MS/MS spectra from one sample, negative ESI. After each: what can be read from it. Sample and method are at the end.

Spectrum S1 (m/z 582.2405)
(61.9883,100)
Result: Formula only (level 4): ion C24H40NO15-; adduct uncertain. CE 27.5.

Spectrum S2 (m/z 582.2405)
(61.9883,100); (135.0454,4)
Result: Level 4: C24H40NO15-. CE 27.5.

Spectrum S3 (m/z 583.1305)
(59.0138,5) [C2H3O2-]; (61.9883,4); (95.0136,3); (123.0089,12); (123.0453,8) [C7H7O2-]; (124.0167,32) [C6H4O3-•]; (125.0246,14) [C6H5O3-]; (149.9959,50); (152.0115,4); (167.0351,11) [C8H7O4-]; (168.0065,95) [C7H4O5-•]; (169.0139,7) [C7H5O5-]; (583.1306,100) [precursor]
Result: Ion C25H27O16-, likely [M-H]- of C25H28O16; structure open. CE 27.5.
Structure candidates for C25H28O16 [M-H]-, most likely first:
  COc1cc(C(=O)OCC2(O)COC(OC3C(Oc4cc(C(=O)O)c(O)cc4O)OCC(O)C3O)C2O)ccc1O (in silico), p=0.13
  not listed, p=0.87

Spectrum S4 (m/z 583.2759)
(59.0138,58) [C2H3O2-]; (61.9883,9); (71.0139,16) [C3H3O2-]; (73.0295,7) [C3H5O2-]; (85.0295,8) [C4H5O2-]; (87.0088,5) [C3H3O3-]; (89.0245,7) [C3H5O3-]; (101.0245,12) [C4H5O3-]; (112.9881,9) [C4HO4-]; (113.0246,5) [C5H5O3-]; (116.9288,6); (134.0373,9); (135.0449,3); (137.0241,4); (193.0500,4); (233.0456,4) [C12H9O5-]; (307.0435,6); (497.2736,4); (539.2861,100) [C28H43O10- loss of CO2]; (540.2911,12)
Result: Ion C29H43O12-, likely [M-H]- of C29H44O12; structure open. CE 27.5.

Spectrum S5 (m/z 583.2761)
(59.0138,33) [C2H3O2-]; (61.9883,47); (71.0138,8) [C3H3O2-]; (72.9931,3); (73.0296,8) [C3H5O2-]; (87.0089,5) [C3H3O3-]; (96.9602,6); (101.0245,6) [C4H5O3-]; (112.9882,12) [C4HO4-]; (113.0245,4); (116.9286,4); (119.0504,3); (121.0295,5) [C7H5O2-]; (133.0298,3); (134.0376,10) [C8H6O2-•]; (135.0455,8) [C8H7O2-]; (149.0094,4) [C4H5O6-]; (161.0244,3); (163.0406,5) [C9H7O3-]; (179.0350,4); (193.0502,4) [C10H9O4-]; (233.0453,5) [C12H9O5-]; (249.1496,64) [C15H21O3-]; (250.1538,5); (307.0464,5) [C14H11O8-]; (335.2228,100) [C20H31O4-]; (336.2262,7); (539.2856,4)
Result: Composition C29H43O12-; not identified further. CE 27.5.

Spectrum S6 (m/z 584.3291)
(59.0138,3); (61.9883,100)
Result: Level 4: C26H50NO13-. CE 27.5.

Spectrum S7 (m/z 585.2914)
(57.0344,15) [C3H5O-]; (59.0138,100) [C2H3O2-]; (61.9883,14); (71.0139,31) [C3H3O2-]; (72.9932,5) [C2HO3-]; (73.0295,12) [C3H5O2-]; (85.0294,9) [C4H5O2-]; (87.0087,9) [C3H3O3-]; (89.0244,9) [C3H5O3-]; (99.0091,5) [C4H3O3-]; (101.0245,20) [C4H5O3-]; (109.0297,9) [C6H5O2-]; (112.9882,10) [C4HO4-]; (113.0247,10) [C5H5O3-]; (115.9205,10); (116.9289,26); (119.0502,8) [C8H7O-]; (133.0300,5) [C8H5O2-]; (134.0375,9); (135.0450,8) [C8H7O2-]; (145.0296,6) [C9H5O2-]; (146.0370,12) [C9H6O2-•]; (149.0090,5) [C4H5O6-]; (159.0446,6) [C10H7O2-]; (163.0411,6) [C9H7O3-]; (177.0194,5) [C9H5O4-]; (179.0347,5) [C9H7O4-]; (247.2062,18); (267.0650,12); (268.0749,6); (337.2383,81); (338.2418,5); (541.2276,6); (541.3022,72) [C28H45O10- loss of CO2]; (541.3810,7); (542.3043,9)
Result: Composition C29H45O12-; not identified further. CE 27.5.

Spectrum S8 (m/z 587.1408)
(59.0138,13) [C2H3O2-]; (61.9883,22); (71.0139,4) [C3H3O2-]; (72.9931,5) [C2HO3-]; (84.9933,5) [C3HO3-]; (87.0087,12) [C3H3O3-]; (109.0297,4) [C6H5O2-]; (112.9881,56) [C4HO4-]; (119.0503,100) [C8H7O-]; (121.0296,5) [C7H5O2-]; (133.0659,8) [C9H9O-]; (135.0452,18) [C8H7O2-]; (145.0294,7) [C9H5O2-]; (147.0453,9) [C9H7O2-]; (149.0092,11) [C4H5O6-]; (161.0245,3); (161.0608,15) [C10H9O2-]; (163.0401,96) [C9H7O3-]; (164.0432,4); (179.0350,12) [C9H7O4-]; (205.0506,30) [C11H9O4-]; (269.0821,5) [C16H13O4-]; (295.0614,5) [C17H11O5-]; (325.0933,9) [C15H17O8-]; (437.1243,4) [C24H21O8- loss of C4H6O6]; (455.1357,10) [C24H23O9- loss of C4H4O5]
Result: Tentative composition C28H27O14-. CE 27.5.

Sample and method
Study organism: Pterocarpus macrocarpus
Acquired on: Q Exactive
Project: Reference metabolome of Pterocarpus macrocarpus, several tissues, redundant spectra removed
